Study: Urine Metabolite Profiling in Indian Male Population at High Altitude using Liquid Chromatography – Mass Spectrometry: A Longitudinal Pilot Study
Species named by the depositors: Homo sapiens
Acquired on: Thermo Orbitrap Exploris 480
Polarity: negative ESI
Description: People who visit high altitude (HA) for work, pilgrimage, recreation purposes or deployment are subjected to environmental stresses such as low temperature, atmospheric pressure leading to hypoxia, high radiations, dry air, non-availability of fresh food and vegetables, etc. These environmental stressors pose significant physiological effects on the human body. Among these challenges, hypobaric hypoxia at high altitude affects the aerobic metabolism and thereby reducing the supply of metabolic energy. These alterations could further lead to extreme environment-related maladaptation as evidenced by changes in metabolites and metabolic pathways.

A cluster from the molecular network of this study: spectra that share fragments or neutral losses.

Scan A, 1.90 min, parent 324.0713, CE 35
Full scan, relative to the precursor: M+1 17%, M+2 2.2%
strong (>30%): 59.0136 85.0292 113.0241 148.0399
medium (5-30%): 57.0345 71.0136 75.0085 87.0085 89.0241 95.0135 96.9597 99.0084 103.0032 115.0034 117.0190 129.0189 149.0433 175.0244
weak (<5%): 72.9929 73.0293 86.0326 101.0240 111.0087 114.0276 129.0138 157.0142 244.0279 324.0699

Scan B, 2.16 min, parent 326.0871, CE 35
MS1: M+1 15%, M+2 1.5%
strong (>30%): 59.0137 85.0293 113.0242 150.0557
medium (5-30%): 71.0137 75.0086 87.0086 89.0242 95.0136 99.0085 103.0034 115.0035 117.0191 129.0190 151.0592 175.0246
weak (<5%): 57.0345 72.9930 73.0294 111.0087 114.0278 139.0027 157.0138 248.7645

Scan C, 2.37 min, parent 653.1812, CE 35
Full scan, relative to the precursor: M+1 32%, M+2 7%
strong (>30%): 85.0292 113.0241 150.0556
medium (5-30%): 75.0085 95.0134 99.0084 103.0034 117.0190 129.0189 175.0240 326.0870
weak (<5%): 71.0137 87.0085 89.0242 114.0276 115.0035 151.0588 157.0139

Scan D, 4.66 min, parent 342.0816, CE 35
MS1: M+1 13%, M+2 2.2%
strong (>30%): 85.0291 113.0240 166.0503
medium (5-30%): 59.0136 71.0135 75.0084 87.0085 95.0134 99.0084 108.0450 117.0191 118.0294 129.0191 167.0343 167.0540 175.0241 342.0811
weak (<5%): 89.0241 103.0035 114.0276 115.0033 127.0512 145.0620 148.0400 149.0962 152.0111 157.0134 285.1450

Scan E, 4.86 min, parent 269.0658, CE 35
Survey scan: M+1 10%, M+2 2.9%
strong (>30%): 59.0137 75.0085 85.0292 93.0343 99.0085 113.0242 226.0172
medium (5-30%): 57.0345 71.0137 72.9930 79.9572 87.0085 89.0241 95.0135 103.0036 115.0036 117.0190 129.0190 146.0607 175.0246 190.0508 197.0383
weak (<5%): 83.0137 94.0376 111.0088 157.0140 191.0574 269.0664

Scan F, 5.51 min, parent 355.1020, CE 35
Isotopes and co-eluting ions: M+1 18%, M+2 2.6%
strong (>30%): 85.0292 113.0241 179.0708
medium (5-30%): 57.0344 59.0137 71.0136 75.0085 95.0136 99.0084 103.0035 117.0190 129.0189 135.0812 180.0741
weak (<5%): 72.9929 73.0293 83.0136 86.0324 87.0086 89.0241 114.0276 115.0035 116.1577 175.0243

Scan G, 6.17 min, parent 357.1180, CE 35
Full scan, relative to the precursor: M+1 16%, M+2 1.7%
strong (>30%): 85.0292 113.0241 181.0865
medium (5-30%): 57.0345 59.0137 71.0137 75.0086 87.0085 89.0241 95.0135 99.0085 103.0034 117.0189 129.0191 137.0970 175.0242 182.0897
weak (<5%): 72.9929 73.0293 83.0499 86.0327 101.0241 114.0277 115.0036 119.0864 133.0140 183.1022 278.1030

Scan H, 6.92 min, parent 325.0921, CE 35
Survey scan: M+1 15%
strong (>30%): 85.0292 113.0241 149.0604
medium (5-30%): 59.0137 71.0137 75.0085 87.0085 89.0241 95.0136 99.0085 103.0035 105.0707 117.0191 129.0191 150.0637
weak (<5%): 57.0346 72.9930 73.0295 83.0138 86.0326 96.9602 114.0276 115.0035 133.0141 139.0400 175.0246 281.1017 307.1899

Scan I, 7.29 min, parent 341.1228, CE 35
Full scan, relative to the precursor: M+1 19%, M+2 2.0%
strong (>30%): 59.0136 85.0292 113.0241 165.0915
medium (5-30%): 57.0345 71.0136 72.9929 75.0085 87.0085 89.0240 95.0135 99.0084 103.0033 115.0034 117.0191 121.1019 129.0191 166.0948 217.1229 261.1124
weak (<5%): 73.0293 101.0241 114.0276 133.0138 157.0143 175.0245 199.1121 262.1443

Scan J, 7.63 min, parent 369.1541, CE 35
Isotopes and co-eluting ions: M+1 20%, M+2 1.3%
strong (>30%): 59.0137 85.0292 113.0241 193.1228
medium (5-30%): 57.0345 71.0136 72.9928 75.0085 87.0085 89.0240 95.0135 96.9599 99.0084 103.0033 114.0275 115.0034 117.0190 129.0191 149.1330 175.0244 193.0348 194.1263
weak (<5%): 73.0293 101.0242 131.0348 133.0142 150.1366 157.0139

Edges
B - A: 2.0159 (+H2)
B - H: 0.9951 (+N -CH)
C - B: 327.0940 (+C14H17NO8)
B - E: 57.0213 (+C2H3NO)
D - B: 15.9945 (+O)
F - H: 30.0100 (+CH2O)
G - H: 32.0259 (+CH4O)
I - H: 16.0307 (+CH4)
J - H: 44.0620 (+C3H8)

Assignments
B: C14H17NO8, seen as [M-H]-. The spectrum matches Acetaminophen glucuronide, CC(=O)Nc1ccc(OC2OC(C(=O)O)C(O)C(O)C2O)cc1 (MSI level 2). Isomers are not excluded.
A: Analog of Acetaminophen glucuronide (CC(=O)Nc1ccc(OC2OC(C(=O)O)C(O)C(O)C2O)cc1); mass difference -2.0157, -H2. 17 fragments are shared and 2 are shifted. Formula C14H15NO8, [M-H]-.
H: Ion C15H17O8-, likely [M-H]- of C15H18O8; structure open.
C: The ion is C28H33N2O16-.
E: [M-H]-, C12H14O7, O=C(O)C1OC(Oc2ccccc2)C(O)C(O)C1O, Phenyl glucuronide [level 2] No standard was run, so an isomer is possible.
D: Ion C14H16NO9-, likely [M-H]- of C14H17NO9; structure open.
F: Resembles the [M-H]- spectrum of 4-Methylumbelliferyl glucuronide (Cc1cc(=O)oc2cc(OC3OC(C(=O)O)C(O)C(O)C3O)ccc12, m/z 351.0722); the precursor differs by +H4. (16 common, 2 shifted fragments) Formula C16H20O9, [M-H]-. Reads as four more hydrogens. The link is tentative.
G: Ion C16H21O9-, likely [M-H]- of C16H22O9; structure open. Confidence 0.98.
I: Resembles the [M-H]- spectrum of P-cresol glucuronide (Cc1ccc(OC2OC(C(=O)O)C(O)C(O)C2O)cc1, m/z 283.0823); the precursor differs by +C3H6O. (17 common, 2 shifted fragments) Formula C16H22O8, [M-H]-. The scaffold is a hypothesis.
J: Ion C18H25O8-, likely [M-H]- of C18H26O8; structure open.
